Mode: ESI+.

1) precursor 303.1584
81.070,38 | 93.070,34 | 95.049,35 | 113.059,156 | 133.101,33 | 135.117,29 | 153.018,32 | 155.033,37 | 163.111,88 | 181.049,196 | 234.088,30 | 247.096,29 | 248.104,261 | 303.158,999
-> Composition C18H23O4+; not identified further. (p = 0.98). RT 365 s.

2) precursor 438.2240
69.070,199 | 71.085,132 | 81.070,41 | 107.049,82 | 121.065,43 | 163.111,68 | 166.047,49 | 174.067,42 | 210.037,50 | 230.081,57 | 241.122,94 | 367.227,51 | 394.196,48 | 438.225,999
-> Ion C24H33NNaO5+, likely [M+Na]+ of C24H33NO5; structure open. (p = 0.93). RT 372 s.

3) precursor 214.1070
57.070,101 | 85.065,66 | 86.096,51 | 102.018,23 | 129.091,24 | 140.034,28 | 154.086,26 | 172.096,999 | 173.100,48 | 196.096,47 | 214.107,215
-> Peaks explained: 196.096 C10H14NO3+, 172.096 C8H14NO3+, 86.096 C5H12N+, 85.065 C5H9O+, 57.070 C4H9+. Composition C10H16NO4+; not identified further. Possibly formed in the source. (p = 1.00). RT 359 s.

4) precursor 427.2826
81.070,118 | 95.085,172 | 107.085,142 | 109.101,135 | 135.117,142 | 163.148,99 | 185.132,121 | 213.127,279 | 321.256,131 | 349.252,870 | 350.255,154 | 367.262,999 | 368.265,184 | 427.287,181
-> Assigned ions: 367.262 C25H35O2+, 349.252 C25H33O+, 213.127 C15H17O+, 95.085 C7H11+. Composition C27H39O4+; not identified further. (p = 0.99). RT 374 s.

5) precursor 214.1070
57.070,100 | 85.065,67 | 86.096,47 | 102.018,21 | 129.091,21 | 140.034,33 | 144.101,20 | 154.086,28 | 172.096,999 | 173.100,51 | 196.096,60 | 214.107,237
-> Peaks explained: 196.096 C10H14NO3+, 172.096 C8H14NO3+, 85.065 C5H9O+, 57.070 C4H9+. Composition C10H16NO4+; not identified further. (p = 1.00). RT 371 s.

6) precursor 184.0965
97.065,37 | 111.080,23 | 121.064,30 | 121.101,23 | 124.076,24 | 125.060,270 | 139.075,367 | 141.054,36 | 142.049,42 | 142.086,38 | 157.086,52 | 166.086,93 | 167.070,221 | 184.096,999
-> Ion C9H14NO3+, likely [M+H]+ of C9H13NO3; structure open. (p = 0.93). RT 357 s.
Possible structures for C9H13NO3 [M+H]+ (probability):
- 3-Aipta, CC(=O)C1=C(O)C(C(C)C)NC1=O, p=0.15
- none of these, p=0.85

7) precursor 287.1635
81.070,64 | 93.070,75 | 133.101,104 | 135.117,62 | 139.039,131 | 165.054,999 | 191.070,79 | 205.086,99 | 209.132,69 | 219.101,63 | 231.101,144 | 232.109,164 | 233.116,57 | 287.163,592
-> Composition C18H23O3+; not identified further. Possibly formed in the source. (p = 0.99). RT 371 s.

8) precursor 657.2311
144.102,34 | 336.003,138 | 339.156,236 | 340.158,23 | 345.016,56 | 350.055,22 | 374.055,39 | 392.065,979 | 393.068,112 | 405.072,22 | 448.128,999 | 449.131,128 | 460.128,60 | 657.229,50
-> No confident match or formula. RT 357 s.

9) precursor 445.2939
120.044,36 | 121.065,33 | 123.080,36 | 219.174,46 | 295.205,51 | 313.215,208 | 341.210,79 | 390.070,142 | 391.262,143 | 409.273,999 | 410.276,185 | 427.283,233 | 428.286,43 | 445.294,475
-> Composition C27H41O5+; not identified further. (p = 1.00). RT 360 s.

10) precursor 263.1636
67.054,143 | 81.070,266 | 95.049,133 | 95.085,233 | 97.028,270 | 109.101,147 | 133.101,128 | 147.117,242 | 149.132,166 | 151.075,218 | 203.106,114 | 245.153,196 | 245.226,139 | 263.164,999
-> Composition C16H23O3+; not identified further. (p = 1.00). RT 368 s.
Possible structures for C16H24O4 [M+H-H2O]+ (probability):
- CC1CCCC=CC2CC(O)CC2C(O)C=CC(=O)O1, p=0.28
- none of these, p=0.72

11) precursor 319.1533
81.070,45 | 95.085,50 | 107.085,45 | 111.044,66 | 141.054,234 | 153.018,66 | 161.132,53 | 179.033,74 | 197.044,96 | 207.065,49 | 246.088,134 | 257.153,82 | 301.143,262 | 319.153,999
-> Fragment formulas: 301.143 C18H21O4+, 141.054 C7H9O3+. Best ion formula, uncertain: C18H23O5+. (p = 0.81). RT 373 s.

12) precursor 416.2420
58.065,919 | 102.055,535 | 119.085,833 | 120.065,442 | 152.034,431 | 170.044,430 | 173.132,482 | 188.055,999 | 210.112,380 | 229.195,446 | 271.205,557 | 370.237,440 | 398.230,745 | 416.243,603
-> Ion C24H34NO5+, likely [M+H]+ of C24H33NO5; structure open. (p = 0.87). RT 367 s.

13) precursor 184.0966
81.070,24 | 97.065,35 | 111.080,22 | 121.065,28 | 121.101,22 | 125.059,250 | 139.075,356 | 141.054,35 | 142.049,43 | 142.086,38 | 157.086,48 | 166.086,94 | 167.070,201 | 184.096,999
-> Ion C9H14NO3+, likely [M+H]+ of C9H13NO3; structure open. (p = 0.93). RT 368 s.
Possible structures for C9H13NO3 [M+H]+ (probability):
- 3-Aipta, CC(=O)C1=C(O)C(C(C)C)NC1=O, p=0.15
- none of these, p=0.85

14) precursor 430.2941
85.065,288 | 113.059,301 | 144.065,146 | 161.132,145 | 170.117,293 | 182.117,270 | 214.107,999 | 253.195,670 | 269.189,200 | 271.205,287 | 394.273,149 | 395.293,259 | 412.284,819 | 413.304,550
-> Main product ions: 412.284 C26H38NO3+, 214.107 C10H16NO4+. Composition C26H40NO4+; not identified further. (p = 1.00). RT 363 s.

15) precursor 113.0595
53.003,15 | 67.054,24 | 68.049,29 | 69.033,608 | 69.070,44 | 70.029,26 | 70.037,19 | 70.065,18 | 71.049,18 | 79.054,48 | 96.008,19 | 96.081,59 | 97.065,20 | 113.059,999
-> Composition C6H9O2+; not identified further. Possibly formed in the source. (p = 1.00). RT 359 s.

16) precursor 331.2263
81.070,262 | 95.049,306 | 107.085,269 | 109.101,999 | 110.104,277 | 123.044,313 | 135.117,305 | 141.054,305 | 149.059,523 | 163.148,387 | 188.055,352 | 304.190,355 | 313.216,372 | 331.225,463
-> Composition C21H31O3+; not identified further. Likely class: Prenol lipids. (p = 1.00). RT 361 s.

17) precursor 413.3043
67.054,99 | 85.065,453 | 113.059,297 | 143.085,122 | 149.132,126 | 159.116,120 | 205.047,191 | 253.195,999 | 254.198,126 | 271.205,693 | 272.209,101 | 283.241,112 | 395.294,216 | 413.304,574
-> Composition C27H41O3+; not identified further. (p = 1.00). RT 364 s.

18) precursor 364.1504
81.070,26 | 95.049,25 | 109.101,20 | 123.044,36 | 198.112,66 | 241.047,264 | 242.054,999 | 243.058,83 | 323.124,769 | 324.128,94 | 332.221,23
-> Unknown. RT 359 s.

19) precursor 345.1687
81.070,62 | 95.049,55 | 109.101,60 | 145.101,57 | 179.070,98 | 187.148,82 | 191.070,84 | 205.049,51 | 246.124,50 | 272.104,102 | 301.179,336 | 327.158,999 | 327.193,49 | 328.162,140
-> Composition C20H25O5+; not identified further. (p = 1.00). RT 357 s.

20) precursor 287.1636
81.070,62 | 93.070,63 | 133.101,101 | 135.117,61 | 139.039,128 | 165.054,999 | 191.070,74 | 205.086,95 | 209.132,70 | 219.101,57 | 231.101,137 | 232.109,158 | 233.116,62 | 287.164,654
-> Composition C18H23O3+; not identified further. (p = 0.99). RT 360 s.

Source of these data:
Sample origin: Alternaria
MS platform: Q Exactive
Sample: method: C18 reverse phase, positive ESI, Q Exactive; time: 3 weeks; extract: ethyl acetate; material: fungal culture extract
Study: Chemical and Genetic Fungal Diversity
MassIVE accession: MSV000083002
